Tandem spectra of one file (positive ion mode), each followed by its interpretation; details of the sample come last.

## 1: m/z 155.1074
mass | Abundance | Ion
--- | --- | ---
79.0590 | 9 | 
85.0281 | 16 | C4H5O2+ (C5H10 lost)
95.0863 | 36 | C7H11+ (C2H4O2 lost)
96.0939 | 9 | 
99.0806 | 23 | C6H11O+ (C3H4O lost)
109.1022 | 56 | C8H13+ (CH2O2 lost)
113.9659 | 18 | 
119.0890 | 11 | 
129.0684 | 11 | 
131.9773 | 13 | 
133.0519 | 14 | 
137.0963 | 59 | C9H13O+ (H2O lost)
146.0572 | 11 | 
155.1069 | 100 | C9H15O2+ precursor
Interpretation: Ion formula C9H15O2+; adduct and structure open. Estimated probability 1.00. Retention time: 3.3 min.
Candidates for C9H14O2 [M+H]+, with the chance of each: Octahydrocoumarin, trans-(-)-, O=C1CCC2CCCCC2O1, p=0.24; 5-(3-methylbut-2-enyl)oxolan-2-one, CC(C)=CCC1CCC(=O)O1, p=0.07; 5-(1-ethylcyclopropyl)oxolan-2-one, CCC1(C2CCC(=O)O2)CC1, p=0.04; not listed, p=0.65

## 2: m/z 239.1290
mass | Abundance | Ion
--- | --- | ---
105.0339 | 81 | C7H5O+
106.0370 | 6 | 
117.0921 | 5 | C6H13O2+
163.0765 | 100 | C10H11O2+ (C3H8O2 lost)
164.0796 | 13 | 
Interpretation: C13H19O4+; most likely C13H18O4 as [M+H]+. No structure assigned. Likely class: Benzene and substituted derivatives. Estimated probability 0.96. Retention time: 3.5 min.

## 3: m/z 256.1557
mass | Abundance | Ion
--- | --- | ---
77.0398 | 4 | 
105.0332 | 44 | C7H5O+
106.0372 | 4 | 
117.0926 | 16 | 
160.9910 | 9 | 
163.0765 | 100 | C10H11O2+ (C3H11NO2 lost)
164.0789 | 8 | 
179.0006 | 7 | 
197.0136 | 9 | 
197.0860 | 10 | 
215.0253 | 11 | 
239.1292 | 6 | C13H19O4+ (NH3 lost)
Interpretation: C13H22NO4+; most likely C13H18O4 as [M+NH4]+. No structure assigned. Likely class: Benzene and substituted derivatives. Estimated probability 0.99. Retention time: 3.6 min.
Candidates for C13H18O4 [M+NH4]+, with the chance of each: 1-(2-hydroxypropoxy)propan-2-yl benzoate, CC(O)COCC(C)OC(=O)c1ccccc1, p=0.28; 1-(1-hydroxypropan-2-yloxy)propan-2-yl benzoate, CC(CO)OCC(C)OC(=O)c1ccccc1, p=0.09; 2-(2-hydroxypropoxy)propyl benzoate, CC(O)COC(C)COC(=O)c1ccccc1, p=0.07; 2-(1-hydroxypropan-2-yloxy)propyl benzoate, CC(CO)OC(C)COC(=O)c1ccccc1, p=0.03; not listed, p=0.53

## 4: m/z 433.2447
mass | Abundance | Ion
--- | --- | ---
83.0861 | 5 | C6H11+
97.1005 | 14 | C7H13+
107.0847 | 6 | 
125.0973 | 20 | C8H13O+
171.1024 | 12 | C9H15O3+
189.1135 | 23 | C9H17O4+
227.1288 | 63 | C12H19O4+
228.1333 | 8 | 
245.1397 | 100 | C12H21O5+
246.1441 | 11 | 
397.2228 | 16 | C21H33O7+ (2 H2O lost)
398.2281 | 4 | 
415.2353 | 41 | C21H35O8+ (H2O lost)
416.2375 | 8 | 
Interpretation: Best ion formula, uncertain: C21H37O9+. Retention time: 3.6 min.

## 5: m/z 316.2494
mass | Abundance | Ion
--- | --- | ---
85.0284 | 87 | C4H5O2+
86.0319 | 5 | 
105.0339 | 25 | C7H5O+
106.0364 | 4 | 
114.0377 | 7 | 
144.1029 | 7 | C7H14NO2+
149.0607 | 64 | C9H9O2+
150.0683 | 7 | 
155.1432 | 4 | C10H19O+
257.1786 | 23 | 
316.2489 | 100 | C17H34NO4+ precursor
Interpretation: Ion formula C17H34NO4+; adduct and structure open. Likely class: Fatty Acyls. Estimated probability 1.00. Retention time: 3.6 min.

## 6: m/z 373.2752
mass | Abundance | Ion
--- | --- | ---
93.0724 | 10 | 
109.1037 | 13 | 
119.0849 | 15 | C9H11+
133.1039 | 14 | 
149.0594 | 15 | C9H9O2+
159.1179 | 20 | C12H15+
185.1327 | 10 | C14H17+
197.1334 | 10 | C15H17+
337.2615 | 15 | 
353.2474 | 32 | 
355.2180 | 11 | 
355.2641 | 100 | C24H35O2+ (H2O lost)
371.2624 | 13 | 
373.2788 | 14 | C24H37O3+ precursor
Interpretation: Ion formula C24H37O3+; adduct and structure open. Likely class: Steroids and steroid derivatives. Estimated probability 1.00. Retention time: 3.8 min.

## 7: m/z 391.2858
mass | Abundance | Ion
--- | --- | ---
105.0697 | 6 | C8H9+
107.0857 | 7 | C8H11+
119.0856 | 11 | C9H11+
131.0865 | 7 | C10H11+
133.1013 | 7 | C10H13+
145.1025 | 9 | C11H13+
147.1178 | 7 | C11H15+
157.1029 | 6 | 
159.1171 | 9 | C12H15+
199.1478 | 6 | C15H19+
213.1664 | 16 | 
355.2650 | 100 | C24H35O2+ (2 H2O lost)
356.2693 | 19 | 
373.2749 | 12 | C24H37O3+ (H2O lost)
Interpretation: Ion formula C24H39O4+; adduct and structure open. Likely class: Steroids and steroid derivatives. Estimated probability 1.00. Retention time: 3.9 min.

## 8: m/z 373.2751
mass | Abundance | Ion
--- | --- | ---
93.0703 | 6 | C7H9+
107.0894 | 6 | 
129.0679 | 9 | 
145.1008 | 14 | C11H13+
149.0621 | 8 | 
185.1344 | 8 | 
199.1443 | 7 | 
227.1453 | 8 | 
239.1752 | 8 | 
337.2526 | 11 | C24H33O+ (2 H2O lost)
355.2654 | 100 | C24H35O2+ (H2O lost)
356.2698 | 17 | 
357.2793 | 9 | 
373.2790 | 16 | C24H37O3+ precursor
Interpretation: Ion formula C24H37O3+; adduct and structure open. Likely class: Steroids and steroid derivatives. Estimated probability 1.00. Retention time: 4.0 min.

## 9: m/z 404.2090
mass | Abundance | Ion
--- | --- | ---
93.0693 | 14 | C7H9+
105.0700 | 100 | C8H9+
106.0736 | 8 | 
111.0443 | 6 | C6H7O2+
121.0650 | 40 | C8H9O+
122.0676 | 4 | 
129.0530 | 7 | 
147.0653 | 11 | C6H11O4+
267.1260 | 13 | C17H17NO2+•
387.1835 | 7 | 
Interpretation: C22H30NO6+; most likely C22H26O6 as [M+NH4]+. No structure assigned. Estimated probability 0.93. Retention time: 4.1 min.
Candidates for C22H26O6 [M+NH4]+, with the chance of each: Cc1ccc(C2OC3COC(c4ccc(C)cc4)OC3C(C(O)CO)O2)cc1, p=0.47; Cc1ccc(C2OCC(C(O)C(O)C3COC(c4ccc(C)cc4)O3)O2)cc1, p=0.09; Cc1ccccc1C1OC2COC(c3ccccc3C)OC2C(C(O)CO)O1, p=0.04; Cc1ccc(C2OCC(C3OC(c4ccc(C)cc4)OC3C(O)CO)O2)cc1, p=0.03; not listed, p=0.37

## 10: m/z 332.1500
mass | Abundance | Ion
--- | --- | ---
77.0358 | 6 | 
93.0704 | 10 | C7H9+
97.1013 | 5 | C7H13+
105.0345 | 45 | C7H5O+
125.0978 | 5 | 
137.0955 | 5 | C9H13O+
146.0401 | 6 | 
149.0608 | 100 | C9H9O2+
150.0651 | 13 | 
167.0634 | 6 | 
173.1157 | 9 | 
295.1912 | 6 | 
308.9702 | 6 | 
321.1331 | 8 | 
Interpretation: Ion formula C18H22NO5+; adduct and structure open. Estimated probability 0.94. Retention time: 4.1 min.

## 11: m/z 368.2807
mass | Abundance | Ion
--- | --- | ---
81.0700 | 3 | C6H9+
85.0283 | 47 | C4H5O2+
86.0312 | 3 | 
93.0710 | 2 | C7H9+
95.0873 | 3 | 
144.1013 | 3 | C7H14NO2+
157.0477 | 2 | 
189.1658 | 5 | 
309.2069 | 5 | C18H29O4+ (C3H9N lost)
366.1324 | 2 | 
368.2815 | 100 | C21H38NO4+ precursor
Interpretation: CAR 14:2, C21H37NO4, [M+H]+; acylcarnitine by its class-specific fragments. Retention time: 4.1 min.

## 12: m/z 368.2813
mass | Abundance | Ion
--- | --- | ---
85.0284 | 47 | C4H5O2+
86.0307 | 2 | 
109.1002 | 3 | 
144.1029 | 6 | C7H14NO2+
157.0497 | 3 | C7H9O4+
189.1638 | 3 | C14H21+
207.1749 | 5 | C14H23O+
309.2068 | 3 | C18H29O4+ (C3H9N lost)
366.1461 | 2 | 
366.2369 | 2 | 
368.2812 | 100 | C21H38NO4+ precursor
Interpretation: Level 3: CAR 14:2 | C21H37NO4 | [M+H]+. Retention time: 4.1 min.

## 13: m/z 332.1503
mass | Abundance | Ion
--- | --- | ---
93.0686 | 5 | 
98.9846 | 13 | 
99.0805 | 5 | C6H11O+
105.0306 | 9 | 
149.0604 | 100 | C9H9O2+
150.0648 | 10 | 
174.9921 | 7 | 
198.1260 | 5 | 
Interpretation: Ion formula C18H22NO5+; adduct and structure open. Estimated probability 0.92. Retention time: 4.2 min.

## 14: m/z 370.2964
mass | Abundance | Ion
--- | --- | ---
85.0283 | 75 | C4H5O2+
90.0592 | 6 | 
119.0481 | 8 | 
130.0632 | 4 | 
144.1071 | 4 | 
163.0760 | 5 | C10H11O2+
213.0454 | 4 | 
261.1451 | 5 | 
309.1976 | 5 | 
311.2221 | 10 | C18H31O4+ (C3H9N lost)
333.1617 | 5 | 
350.1811 | 5 | 
368.2762 | 6 | 
370.2956 | 100 | C21H40NO4+ precursor
Interpretation: Ion formula C21H40NO4+; adduct and structure open. Estimated probability 0.99. Retention time: 4.4 min.

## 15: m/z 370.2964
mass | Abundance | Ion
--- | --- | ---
83.0869 | 3 | 
85.0288 | 60 | C4H5O2+
111.0817 | 5 | 
119.0855 | 3 | C9H11+
135.1183 | 4 | 
144.1027 | 4 | C7H14NO2+
151.1114 | 4 | C10H15O+
171.1130 | 5 | 
190.0686 | 3 | 
191.1805 | 5 | C14H23+
209.1928 | 9 | 
311.2255 | 13 | 
368.2863 | 4 | 
370.2973 | 100 | C21H40NO4+ precursor
Interpretation: Ion formula C21H40NO4+; adduct and structure open. Estimated probability 0.99. Retention time: 4.4 min.

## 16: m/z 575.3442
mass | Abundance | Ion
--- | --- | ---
125.0953 | 33 | 
189.1138 | 20 | 
227.1290 | 100 | C12H19O4+
245.1384 | 32 | C12H21O5+
337.1070 | 17 | 
369.2314 | 42 | 
387.2392 | 82 | C20H35O7+
388.2441 | 20 | 
397.2218 | 16 | C21H33O7+
415.2350 | 27 | C21H35O8+
539.3219 | 27 | C29H47O9+ (2 H2O lost)
540.3251 | 17 | 
557.3359 | 40 | C29H49O10+ (H2O lost)
558.3433 | 23 | C29H50O10+•
Interpretation: C29H51O11+; most likely C29H50O11 as [M+H]+. No structure assigned. Estimated probability 0.93. Retention time: 4.4 min.

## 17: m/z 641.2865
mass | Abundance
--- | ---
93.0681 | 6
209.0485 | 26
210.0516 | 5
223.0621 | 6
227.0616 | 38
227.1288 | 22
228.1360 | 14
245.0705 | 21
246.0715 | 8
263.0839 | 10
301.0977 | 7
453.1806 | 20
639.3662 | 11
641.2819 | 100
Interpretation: No annotation. Retention time: 4.5 min.

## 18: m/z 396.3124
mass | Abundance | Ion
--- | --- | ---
85.0285 | 93 | C4H5O2+
87.0457 | 8 | 
95.0852 | 10 | C7H11+
96.0694 | 7 | 
111.1161 | 10 | C8H15+
135.1146 | 8 | 
156.9497 | 7 | 
180.9071 | 9 | 
183.0754 | 8 | 
323.0809 | 8 | 
337.2362 | 8 | 
339.1636 | 8 | 
371.2162 | 11 | 
396.3114 | 100 | C23H42NO4+ precursor
Interpretation: Ion formula C23H42NO4+; adduct and structure open. Likely class: Fatty Acyls. Estimated probability 0.96. Retention time: 4.6 min.

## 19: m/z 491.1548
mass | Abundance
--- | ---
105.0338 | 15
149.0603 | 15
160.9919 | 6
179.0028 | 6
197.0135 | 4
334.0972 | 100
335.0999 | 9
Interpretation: Not annotated. Retention time: 4.7 min.

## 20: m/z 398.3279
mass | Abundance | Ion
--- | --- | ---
81.0683 | 3 | 
85.0282 | 68 | C4H5O2+
95.0848 | 5 | C7H11+
101.0571 | 3 | 
139.1115 | 5 | C9H15O+
140.1090 | 4 | 
184.0390 | 3 | 
219.2144 | 3 | 
296.2659 | 3 | 
319.1009 | 3 | 
339.2511 | 4 | 
340.2502 | 3 | C19H34NO4+ (C4H10 lost)
379.2680 | 3 | 
398.3272 | 100 | C23H44NO4+ precursor
Interpretation: Ion formula C23H44NO4+; adduct and structure open. Estimated probability 0.99. Retention time: 4.9 min.

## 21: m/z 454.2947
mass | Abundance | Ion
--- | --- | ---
98.9840 | 12 | H4O4P+
121.0560 | 8 | 
133.0771 | 10 | 
133.0992 | 6 | 
155.0126 | 10 | 
165.0931 | 9 | 
179.0005 | 6 | 
216.0571 | 6 | 
282.2843 | 12 | 
313.2756 | 100 | C19H37O3+
314.2777 | 29 | 
326.2146 | 6 | 
437.3363 | 8 | 
451.2742 | 6 | 
Interpretation: LPE 16:0, C21H44NO7P, [M+H]+; lysophosphatidylethanolamine by its class-specific fragments. Retention time: 5.1 min.

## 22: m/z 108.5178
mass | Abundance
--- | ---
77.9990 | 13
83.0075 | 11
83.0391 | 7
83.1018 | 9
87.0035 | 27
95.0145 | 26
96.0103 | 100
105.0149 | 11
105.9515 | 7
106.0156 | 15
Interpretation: Unassigned. Retention time: 5.1 min.

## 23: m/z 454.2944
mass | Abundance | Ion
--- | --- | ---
95.0498 | 6 | C6H7O+
95.0803 | 5 | 
151.1124 | 7 | C10H15O+
216.0628 | 5 | C5H15NO6P+
228.0965 | 5 | 
282.2965 | 10 | 
313.2742 | 100 | C19H37O3+
314.2766 | 12 | 
329.1188 | 4 | 
393.2400 | 4 | C19H38O6P+ (C2H7NO lost)
436.2975 | 5 | 
452.3096 | 4 | 
Interpretation: lysophosphatidylethanolamine; LPE 16:0; C21H44NO7P; [M+H]+. Retention time: 5.1 min.

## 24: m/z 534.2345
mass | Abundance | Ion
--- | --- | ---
105.0337 | 12 | C7H5O+
149.0603 | 100 | C9H9O2+
150.0616 | 5 | 
193.0887 | 19 | C14H11N+•
Interpretation: C27H36NO10+; most likely C27H32O10 as [M+NH4]+. No structure assigned. Likely class: Benzene and substituted derivatives. Estimated probability 0.92. Retention time: 5.1 min.
Candidates for C27H32O10 [M+NH4]+, with the chance of each: O=C(CCCC(=O)OCCOCCOC(=O)c1ccccc1)OCCOCCOC(=O)c1ccccc1 (in silico), p=0.17; CC(CC(=O)OCCOCCOC(=O)c1ccccc1)C(=O)OCCOCCOC(=O)c1ccccc1 (in silico), p=0.03; not listed, p=0.80

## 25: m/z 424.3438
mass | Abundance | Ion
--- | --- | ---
81.0689 | 5 | 
83.0850 | 5 | C6H11+
85.0288 | 60 | C4H5O2+
86.0303 | 4 | 
95.0870 | 4 | 
144.1039 | 4 | 
264.2747 | 3 | 
265.2512 | 8 | 
424.3427 | 100 | C25H46NO4+ precursor
Interpretation: Ion formula C25H46NO4+; adduct and structure open. Likely class: Fatty Acyls. Estimated probability 0.99. Retention time: 5.1 min.

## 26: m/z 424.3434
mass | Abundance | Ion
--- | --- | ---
83.0869 | 4 | 
85.0287 | 47 | C4H5O2+
86.0313 | 5 | 
133.1036 | 3 | 
137.1343 | 3 | 
144.1003 | 3 | 
161.1327 | 4 | C12H17+
185.0846 | 2 | 
240.0930 | 2 | 
245.2252 | 3 | 
265.2563 | 8 | 
282.2791 | 4 | C18H36NO+
326.2688 | 3 | C19H36NO3+ (C6H10O lost)
424.3427 | 100 | C25H46NO4+ precursor
Interpretation: Ion formula C25H46NO4+; adduct and structure open. Likely class: Fatty Acyls. Estimated probability 0.99. Retention time: 5.2 min.

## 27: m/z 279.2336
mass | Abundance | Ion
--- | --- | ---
81.0694 | 46 | C6H9+
93.0711 | 8 | C7H9+
95.0860 | 100 | C7H11+
105.0694 | 15 | C8H9+
109.1000 | 11 | 
123.1161 | 19 | 
137.1044 | 9 | 
137.1336 | 19 | C10H17+
149.0933 | 8 | 
164.1515 | 8 | 
195.1362 | 7 | 
205.1594 | 6 | C14H21O+ (C4H10O lost)
246.0912 | 7 | 
279.2335 | 24 | C18H31O2+ precursor
Interpretation: Ion formula C18H31O2+; adduct and structure open. Estimated probability 1.00. Retention time: 5.2 min.

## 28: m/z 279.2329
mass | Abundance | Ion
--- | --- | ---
81.0694 | 100 | C6H9+
93.0689 | 27 | 
95.0843 | 53 | 
107.0860 | 27 | C8H11+
109.1023 | 27 | C8H13+
121.1020 | 15 | C9H13+
135.0825 | 21 | 
137.1346 | 25 | 
165.1647 | 12 | C12H21+
173.1317 | 19 | 
195.1386 | 15 | C12H19O2+ (C6H12 lost)
209.1521 | 13 | 
237.1833 | 14 | 
279.2349 | 38 | C18H31O2+ precursor
Interpretation: Ion formula C18H31O2+; adduct and structure open. Estimated probability 1.00. Retention time: 5.2 min.

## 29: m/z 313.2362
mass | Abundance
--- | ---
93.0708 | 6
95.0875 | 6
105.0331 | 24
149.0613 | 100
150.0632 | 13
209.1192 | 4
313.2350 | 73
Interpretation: Unknown. Retention time: 5.2 min.

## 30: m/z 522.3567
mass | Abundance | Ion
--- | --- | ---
86.0959 | 22 | C5H12N+
97.1024 | 5 | C7H13+
104.1076 | 39 | C5H14NO+
125.0010 | 15 | C2H6O4P+
184.0739 | 100 | C5H15NO4P+
185.0733 | 4 | 
339.2885 | 9 | C21H39O3+
504.3547 | 10 | 
522.3580 | 100 | C26H53NO7P+ precursor
Interpretation: Level 3: LPC 18:1 | C26H52NO7P | [M+H]+. Retention time: 5.3 min.

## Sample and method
Sample origin: Homo sapiens
MS platform: maXis
Preparation in this study: Stool extracted with 90% ethanol, diluted 2x, injected in 50% methanol; C18 reversed-phase UHPLC, Bruker maXis Impact QTOF, positive mode LC-MS/MS.
Treatment: antibiotic use: <6 months
Clinical group: rotavirus vaccine responder
Extract: 90% ethanol
Material: stool
Cesarean delivery: Yes
Study: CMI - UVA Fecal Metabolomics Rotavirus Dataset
Tags: CMI, GNPS, Fecal, Metabolomics
Repository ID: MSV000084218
